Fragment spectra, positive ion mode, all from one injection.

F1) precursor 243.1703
98.096|62 C6H12N+; 193.139|22; 196.954|47; 208.133|33; 225.160|388 C12H21N2O2+ loss of H2O;
226.107|40; 226.144|999 C12H20NO3+ loss of NH3; 234.165|108
What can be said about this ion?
Ion C12H23N2O3+, likely [M+H]+ of C12H22N2O3; structure open. (p = 0.86). It comes off at 30.8 min.
Candidates for C12H22N2O3 [M+H]+, with the chance of each: NCCCCCCNC(=O)CC=CCC(=O)O (in silico), p=14%; none of these, p=86%

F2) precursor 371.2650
227.176|29; 240.123|171 C12H18NO4+; 242.139|58 C12H20NO4+; 244.202|110 C12H26N3O2+; 336.228|78 C18H30N3O3+ loss of H2O + NH3;
337.212|289; 353.207|33; 353.255|62 C18H33N4O3+ loss of H2O; 354.239|999 C18H32N3O4+ loss of NH3
What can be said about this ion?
Ion C18H35N4O4+, likely [M+H]+ of C18H34N4O4; structure open. (p = 0.97). It comes off at 30.8 min.
Candidates for C18H34N4O4 [M+H]+, with the chance of each: N'-[6-[(6-amino-6-oxohexanoyl)amino]hexyl]hexanediamide, NC(=O)CCCCC(=O)NCCCCCCNC(=O)CCCCC(N)=O, p=22%; none of these, p=78%

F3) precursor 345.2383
114.091|157 C6H12NO+; 195.149|72 C11H19N2O+; 196.133|163 C11H18NO2+; 214.144|749 C11H20NO3+; 224.128|55;
228.159|37; 242.139|403 C12H20NO4+; 309.217|157 C17H29N2O3+ loss of 2 H2O; 327.191|147; 327.228|999 C17H31N2O4+ loss of H2O;
345.238|65 C17H33N2O5+ (precursor)
What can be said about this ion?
Ion C17H33N2O5+, likely [M+H]+ of C17H32N2O5; structure open. (p = 0.92). It comes off at 30.8 min.

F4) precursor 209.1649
82.065|37; 83.085|52 C6H11+; 84.081|36; 96.081|62 C6H10N+; 98.096|27;
100.112|996 C6H14N+; 110.060|103 C6H8NO+ loss of C6H13N; 122.060|25; 127.087|626 C6H11N2O+ loss of C6H10; 139.087|999 C7H11N2O+ loss of C5H10;
181.142|20; 192.138|106 C12H18NO+ loss of NH3; 209.165|994 C12H21N2O+ (precursor)
Best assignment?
The ion is C12H21N2O+. Possibly formed in the source. (p = 1.00). It comes off at 30.9 min.

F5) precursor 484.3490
210.150|48 C12H20NO2+; 227.177|27; 241.156|91 C12H21N2O3+; 244.203|126; 336.230|75;
337.214|281 C18H29N2O4+; 340.261|35; 354.241|312; 355.225|25; 357.288|165;
449.315|141 C24H41N4O4+ loss of H2O + NH3; 466.342|250 C24H44N5O4+ loss of H2O; 467.325|999 C24H43N4O5+ loss of NH3; 484.352|225 C24H46N5O5+ (precursor)
Annotation?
Ion C24H46N5O5+, likely [M+H]+ of C24H45N5O5; structure open. (p = 0.99). It comes off at 31.1 min.

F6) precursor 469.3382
244.202|21; 336.228|27; 337.212|126 C18H29N2O4+; 354.239|454 C18H32N3O4+; 433.318|65 C24H41N4O3+ loss of 2 H2O;
451.328|999 C24H43N4O4+ loss of H2O; 451.361|23; 452.276|51; 452.312|95 C24H42N3O5+ loss of NH3
Best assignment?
Ion C24H45N4O5+, likely [M+H]+ of C24H44N4O5; structure open. (p = 0.98). It comes off at 31.1 min.

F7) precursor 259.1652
114.091|206 C6H12NO+; 128.071|90 C6H10NO2+; 224.128|58 C12H18NO3+ loss of H2O + NH3; 241.155|143 C12H21N2O3+ loss of H2O; 242.139|999 C12H20NO4+ loss of NH3
Best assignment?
Ion C12H23N2O4+, likely [M+H]+ of C12H22N2O4; structure open. (p = 0.93). It comes off at 31.2 min.
Candidates for C12H22N2O4 [M+H]+, with the chance of each: NC(=O)CCCCC(=O)NCCCCCC(=O)O (in silico), p=12%; none of these, p=88%

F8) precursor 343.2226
100.076|139 C5H10NO+; 114.091|45 C6H12NO+; 209.165|21; 210.112|39; 212.128|20;
214.144|134 C11H20NO3+; 226.144|492 C12H20NO3+; 227.175|21; 228.123|999 C11H18NO4+; 240.123|70 C12H18NO4+;
242.139|895 C12H20NO4+; 298.176|22; 324.171|23; 324.200|23; 324.265|39;
325.175|63; 325.212|977 C17H29N2O4+ loss of H2O
Annotation?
Ion C17H31N2O5+, likely [M+H]+ of C17H30N2O5; structure open. (p = 0.96). It comes off at 31.2 min.

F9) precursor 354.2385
209.165|73 C12H21N2O+; 210.149|235 C12H20NO2+; 226.191|22; 227.175|77 C12H23N2O2+; 228.159|53 C12H22NO3+;
336.228|447 C18H30N3O3+ loss of H2O; 337.212|999 C18H29N2O4+ loss of NH3; 354.239|128 C18H32N3O4+ (precursor)
Best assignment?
The ion is C18H32N3O4+. (p = 1.00). It comes off at 31.3 min.

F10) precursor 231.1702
144.066|23; 186.149|685 C10H20NO2+ loss of CH3NO; 213.160|101 C11H21N2O2+ loss of H2O; 214.144|999 C11H20NO3+ loss of NH3
What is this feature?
Ion C11H23N2O3+, likely [M+H]+ of C11H22N2O3; structure open. (p = 0.89). It comes off at 31.3 min.
Candidates for C11H19NO3 [M+NH4]+, with the chance of each: 4-methyl-3,6-di(propan-2-yl)morpholine-2,5-dione, CC(C)C1OC(=O)C(C(C)C)N(C)C1=O, p=10%; none of these, p=90%

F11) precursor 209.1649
82.065|39; 83.085|52 C6H11+; 84.081|32; 96.081|57 C6H10N+; 98.096|29;
100.112|999 C6H14N+; 110.060|95 C6H8NO+ loss of C6H13N; 122.060|28; 127.087|600 C6H11N2O+ loss of C6H10; 139.087|945 C7H11N2O+ loss of C5H10;
180.138|29; 181.142|29; 192.138|84 C12H18NO+ loss of NH3; 209.165|826 C12H21N2O+ (precursor)
Annotation?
The ion is C12H21N2O+. (p = 1.00). It comes off at 31.4 min.

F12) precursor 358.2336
196.133|26; 213.160|21; 214.144|80 C11H20NO3+; 231.170|46 C11H23N2O3+; 241.155|40 C12H21N2O3+;
244.202|51 C12H26N3O2+; 255.170|158 C13H23N2O3+; 322.212|22; 323.196|685 C17H27N2O4+ loss of H2O + NH3; 330.275|43;
340.223|999 C17H30N3O4+ loss of H2O; 340.261|70; 341.207|627 C17H29N2O5+ loss of NH3
Which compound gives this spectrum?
Ion C17H32N3O5+, likely [M+H]+ of C17H31N3O5; structure open. (p = 0.86). It comes off at 31.4 min.

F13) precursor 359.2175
114.091|59 C6H12NO+; 224.128|27; 228.123|48 C11H18NO4+; 242.139|174 C12H20NO4+; 245.186|26;
323.196|379 C17H27N2O4+ loss of 2 H2O; 324.200|54; 341.207|999 C17H29N2O5+ loss of H2O; 342.211|40
Identity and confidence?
Formula only (level 4): C17H30N2O6, [M+H]+. It comes off at 31.5 min.

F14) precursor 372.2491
210.149|30; 227.175|67 C12H23N2O2+; 228.159|30; 241.155|24; 244.202|32;
245.186|79 C12H25N2O3+; 255.170|29; 269.186|28; 336.228|94 C18H30N3O3+ loss of 2 H2O; 337.212|772 C18H29N2O4+ loss of H2O + NH3;
338.216|48; 354.239|999 C18H32N3O4+ loss of H2O; 355.223|824 C18H31N2O5+ loss of NH3
Annotation?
Ion C18H34N3O5+, likely [M+H]+ of C18H33N3O5; structure open. (p = 0.78). It comes off at 31.6 min.

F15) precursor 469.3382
226.144|21; 227.175|21; 244.202|45 C12H26N3O2+; 336.228|60 C18H30N3O3+; 337.212|300 C18H29N2O4+;
342.275|37; 354.239|885 C18H32N3O4+; 433.318|60 C24H41N4O3+ loss of 2 H2O; 434.301|32; 451.328|999 C24H43N4O4+ loss of H2O;
452.276|26; 452.312|230 C24H42N3O5+ loss of NH3; 469.339|31 C24H45N4O5+ (precursor)
Which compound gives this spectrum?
Ion C24H45N4O5+, likely [M+H]+ of C24H44N4O5; structure open. (p = 0.98). It comes off at 31.6 min.

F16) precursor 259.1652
114.091|216 C6H12NO+; 128.071|92 C6H10NO2+; 224.128|56 C12H18NO3+ loss of H2O + NH3; 241.155|141 C12H21N2O3+ loss of H2O; 242.139|999 C12H20NO4+ loss of NH3
Which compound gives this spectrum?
Ion C12H23N2O4+, likely [M+H]+ of C12H22N2O4; structure open. (p = 0.93). It comes off at 31.7 min.
Candidates for C12H22N2O4 [M+H]+, with the chance of each: NC(=O)CCCCC(=O)NCCCCCC(=O)O (in silico), p=12%; none of these, p=88%

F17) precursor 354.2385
209.165|70 C12H21N2O+; 210.149|209 C12H20NO2+; 226.191|24; 227.175|75 C12H23N2O2+; 228.159|49 C12H22NO3+;
336.228|454 C18H30N3O3+ loss of H2O; 337.212|999 C18H29N2O4+ loss of NH3; 354.239|48 C18H32N3O4+ (precursor)
Best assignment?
The ion is C18H32N3O4+. (p = 1.00). It comes off at 31.8 min.

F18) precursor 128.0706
82.065|999 C5H8N+ loss of CH2O2; 100.076|104 C5H10NO+ loss of CO; 110.060|846 C6H8NO+ loss of H2O; 111.044|594 C6H7O2+ loss of NH3; 128.071|426 C6H10NO2+ (precursor)
What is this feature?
The ion is C6H10NO2+. (p = 1.00). It comes off at 32.0 min.

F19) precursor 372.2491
210.149|55 C12H20NO2+; 227.175|74 C12H23N2O2+; 228.159|35; 241.155|25; 244.202|32;
245.186|88 C12H25N2O3+; 336.228|100 C18H30N3O3+ loss of 2 H2O; 337.212|873 C18H29N2O4+ loss of H2O + NH3; 338.216|51; 354.239|999 C18H32N3O4+ loss of H2O;
355.223|829 C18H31N2O5+ loss of NH3; 372.249|186 C18H34N3O5+ (precursor)
Which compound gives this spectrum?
Ion C18H34N3O5+, likely [M+H]+ of C18H33N3O5; structure open. (p = 0.78). It comes off at 32.1 min.

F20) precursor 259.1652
114.091|209 C6H12NO+; 128.071|84 C6H10NO2+; 214.144|24; 224.128|52 C12H18NO3+ loss of H2O + NH3; 241.155|142 C12H21N2O3+ loss of H2O;
242.139|999 C12H20NO4+ loss of NH3
Identity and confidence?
Ion C12H23N2O4+, likely [M+H]+ of C12H22N2O4; structure open. (p = 0.93). It comes off at 32.3 min.
Candidates for C12H22N2O4 [M+H]+, with the chance of each: NC(=O)CCCCC(=O)NCCCCCC(=O)O (in silico), p=12%; none of these, p=88%

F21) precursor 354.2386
209.165|71 C12H21N2O+; 210.149|213 C12H20NO2+; 226.191|22; 227.175|70 C12H23N2O2+; 228.159|52 C12H22NO3+;
336.228|451 C18H30N3O3+ loss of H2O; 337.212|999 C18H29N2O4+ loss of NH3
Annotation?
The ion is C18H32N3O4+. (p = 1.00). It comes off at 32.3 min.

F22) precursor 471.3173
209.165|137 C12H21N2O+; 210.149|180 C12H20NO2+; 211.152|41; 226.191|39; 227.175|133 C12H23N2O2+;
228.159|57 C12H22NO3+; 244.202|255 C12H26N3O2+; 245.186|90 C12H25N2O3+; 245.205|80; 336.228|148 C18H30N3O3+;
337.212|999 C18H29N2O4+; 338.216|563; 343.307|135 C18H39N4O2+; 344.254|212 C17H34N3O4+; 345.258|107;
354.239|730 C18H32N3O4+; 355.223|740 C18H31N2O5+; 356.226|366; 435.333|233; 436.280|118 C23H38N3O5+ loss of H2O + NH3;
436.337|35; 437.284|90; 453.307|578 C23H41N4O5+ loss of H2O; 453.344|662; 454.290|563 C23H40N3O6+ loss of NH3;
454.309|425; 454.348|116; 455.294|417
Which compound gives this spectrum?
Ion C23H43N4O6+, likely [M+H]+ of C23H42N4O6; structure open. Likely class: Carboxylic acids and derivatives. (p = 0.94). It comes off at 32.4 min.

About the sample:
Source given for the study: environmental samples
Mass spectrometer: LTQ Orbitrap Velos Pro
Run details: treatment: DBNPA biocide; health: hydraulic fracturing unimpacted; microcosm type: abiotic; setting: East Elk stream; material: stream water; time: day 0
Project: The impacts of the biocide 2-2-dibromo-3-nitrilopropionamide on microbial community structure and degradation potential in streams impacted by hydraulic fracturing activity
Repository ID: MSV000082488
